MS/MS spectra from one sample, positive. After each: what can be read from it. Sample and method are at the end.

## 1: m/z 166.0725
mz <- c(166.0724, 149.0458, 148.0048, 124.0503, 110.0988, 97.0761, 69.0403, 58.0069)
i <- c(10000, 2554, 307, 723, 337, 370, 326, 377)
ion <- c("C6H8N5O+ (precursor)", "C6H5N4O+ loss of NH3", NA, "C5H6N3O+ loss of CH2N2", NA, NA, NA, NA)
Annotation: Ion C6H8N5O+, likely [M+H]+ of C6H7N5O; structure open. RT = 2.6 min.
Chance of each structure for C6H7N5O [M+H]+: 46% 9-Methylguanine, Cn1cnc2c(O)nc(N)nc21 | 8% 7-MeG, Cn1cnc2nc(N)nc(O)c21 | 46% none of these

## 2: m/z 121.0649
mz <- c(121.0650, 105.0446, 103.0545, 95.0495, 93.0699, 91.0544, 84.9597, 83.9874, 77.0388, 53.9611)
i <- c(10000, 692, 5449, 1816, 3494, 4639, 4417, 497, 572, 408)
ion <- c("C8H9O+ (precursor)", NA, "C8H7+ loss of H2O", "C6H7O+ loss of C2H2", "C7H9+ loss of CO", "C7H7+ loss of CH2O", NA, NA, "C6H5+ loss of C2H4O", NA)
Annotation: Composition C8H9O+; not identified further. RT = 3.3 min

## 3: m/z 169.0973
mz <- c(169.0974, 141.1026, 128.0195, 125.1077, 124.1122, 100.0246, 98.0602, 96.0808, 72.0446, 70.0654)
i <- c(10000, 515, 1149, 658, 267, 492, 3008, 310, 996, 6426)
ion <- c("C8H13N2O2+ (precursor)", "C7H13N2O+ loss of CO", NA, "C7H13N2+ loss of CO2", NA, NA, "C5H8NO+ loss of C3H5NO", "C6H10N+ loss of C2H3NO2", "C3H6NO+ loss of C5H7NO", "C4H8N+ loss of C4H5NO2")
Annotation: Composition C8H13N2O2+; not identified further. Likely class: Carboxylic acids and derivatives. RT = 4.9 min

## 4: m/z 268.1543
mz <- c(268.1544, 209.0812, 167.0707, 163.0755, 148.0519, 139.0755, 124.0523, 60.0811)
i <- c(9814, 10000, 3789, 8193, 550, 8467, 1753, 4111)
ion <- c("C14H22NO4+ (precursor)", "C11H13O4+ loss of C3H9N", "C9H11O3+", "C10H11O2+", NA, "C8H11O2+", "C7H8O2+•", "C3H10N+")
Annotation: Composition C14H22NO4+; not identified further. Likely class: Carboxylic acids and derivatives. RT = 5.7 min

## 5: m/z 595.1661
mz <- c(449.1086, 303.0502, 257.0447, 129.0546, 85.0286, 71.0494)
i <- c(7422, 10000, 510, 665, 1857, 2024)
ion <- c("C21H21O11+", "C15H11O7+", NA, "C6H9O3+", "C4H5O2+", "C4H7O+")
Annotation: Quercetin-3,7-O-alpha-L-dirhamnopyranoside, C27H30O15, [M+H]+, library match (level 2). SMILES C1(Oc2c(-c3ccc(O)c(O)c3)oc3cc(OC4OC(C)C(O)C(O)C4O)cc(O)c3c2=O)OC(C)C(O)C(O)C1O A positional isomer or stereoisomer could give the same spectrum. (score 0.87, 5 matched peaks). RT = 12.1 min

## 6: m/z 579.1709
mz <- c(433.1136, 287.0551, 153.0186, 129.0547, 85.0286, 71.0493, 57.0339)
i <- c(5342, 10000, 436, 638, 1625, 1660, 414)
ion <- c("C21H21O10+", "C15H11O6+", "C7H5O4+", "C6H9O3+", "C4H5O2+", "C4H7O+", "C3H5O+")
Annotation: Level 2: Kaempferitrin | C27H30O14 | [M+H]+ | CC1OC(Oc2cc(O)c3c(=O)c(OC4OC(C)C(O)C(O)C4O)c(-c4ccc(O)cc4)oc3c2)C(O)C(O)C1O A positional isomer or stereoisomer could give the same spectrum. Compound class: Phenylpropanoids and polyketides / Flavonoids. RT = 13.1 min

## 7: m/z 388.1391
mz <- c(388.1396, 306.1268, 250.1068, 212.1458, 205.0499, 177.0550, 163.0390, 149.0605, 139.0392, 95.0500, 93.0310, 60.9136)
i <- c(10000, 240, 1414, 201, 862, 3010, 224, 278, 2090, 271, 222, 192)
ion <- c("C20H22NO7+ (precursor)", NA, "C13H16NO4+", NA, "C11H9O4+", "C10H9O3+", "C9H7O3+", "C9H9O2+", "C7H7O3+", "C6H7O+", NA, NA)
Annotation: Composition C20H22NO7+; not identified further. RT = 13.8 min

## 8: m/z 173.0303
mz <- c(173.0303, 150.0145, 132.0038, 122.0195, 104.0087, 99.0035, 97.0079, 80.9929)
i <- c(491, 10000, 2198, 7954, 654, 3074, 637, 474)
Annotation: No annotation. RT = 15.1 min

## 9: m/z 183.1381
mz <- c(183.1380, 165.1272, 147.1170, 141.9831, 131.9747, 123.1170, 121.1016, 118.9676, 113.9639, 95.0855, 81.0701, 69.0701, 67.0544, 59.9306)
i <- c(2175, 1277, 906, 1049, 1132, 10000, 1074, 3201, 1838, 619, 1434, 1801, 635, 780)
ion <- c("C11H19O2+ (precursor)", "C11H17O+ loss of H2O", "C11H15+ loss of 2 H2O", NA, NA, "C9H15+ loss of C2H4O2", "C9H13+ loss of C2H6O2", NA, NA, "C7H11+ loss of C4H8O2", "C6H9+", "C5H9+", "C5H7+", NA)
Annotation: Composition C11H19O2+; not identified further. RT = 17.2 min

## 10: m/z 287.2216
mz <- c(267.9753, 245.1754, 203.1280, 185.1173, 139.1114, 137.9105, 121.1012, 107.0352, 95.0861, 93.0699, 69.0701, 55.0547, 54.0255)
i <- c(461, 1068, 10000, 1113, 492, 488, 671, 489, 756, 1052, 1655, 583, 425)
ion <- c(NA, "C13H25O4+ loss of C3H6", "C10H19O4+ loss of C6H12", "C10H17O3+", "C9H15O+", NA, "C9H13+", NA, "C7H11+", "C7H9+", "C5H9+", "C4H7+", NA)
Annotation: Ion C16H31O4+, likely [M+H]+ of C16H30O4; structure open. Likely class: Fatty Acyls. RT = 19.1 min.
Chance of each structure for C16H30O4 [M+H]+: 30% Diisopropyl sebacate, CC(C)OC(=O)CCCCCCCCC(=O)OC(C)C | 70% none of these

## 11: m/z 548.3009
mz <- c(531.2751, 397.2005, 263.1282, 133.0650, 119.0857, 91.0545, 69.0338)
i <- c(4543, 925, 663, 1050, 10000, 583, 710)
ion <- c("C33H39O6+ loss of NH3", "C24H29O5+", "C15H19O4+", "C9H9O+", "C9H11+", "C7H7+", "C4H5O+")
Annotation: Ion formula probably C33H42NO6+. RT = 19.6 min

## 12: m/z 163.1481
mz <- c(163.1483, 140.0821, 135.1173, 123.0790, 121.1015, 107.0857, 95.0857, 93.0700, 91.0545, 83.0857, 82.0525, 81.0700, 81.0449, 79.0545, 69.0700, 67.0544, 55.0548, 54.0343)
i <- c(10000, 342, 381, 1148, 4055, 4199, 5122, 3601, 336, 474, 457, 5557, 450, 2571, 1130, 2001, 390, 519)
ion <- c("C12H19+ (precursor)", NA, "C10H15+ loss of C2H4", NA, "C9H13+ loss of C3H6", "C8H11+ loss of C4H8", "C7H11+ loss of C5H8", "C7H9+ loss of C5H10", "C7H7+ loss of C5H12", "C6H11+ loss of C6H8", NA, "C6H9+ loss of C6H10", NA, "C6H7+ loss of C6H12", "C5H9+ loss of C7H10", "C5H7+ loss of C7H12", "C4H7+", NA)
Annotation: Composition C12H19+; not identified further. RT = 20.3 min

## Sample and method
Source: Camellia sinensis
MS platform: Thermo Q-Exactive Focus
Preparation in this study: Tea extracts and fungal cultures analysed by LC-MS/MS on a Thermo Q-Exactive Focus; technical injections of each product.
Material: dark tea leaves
Time: 6 years storage
Factory: Guangxi Wuzhou Maosheng Tea Industry Co. Ltd
Treatment: Liubao tea
Dataset: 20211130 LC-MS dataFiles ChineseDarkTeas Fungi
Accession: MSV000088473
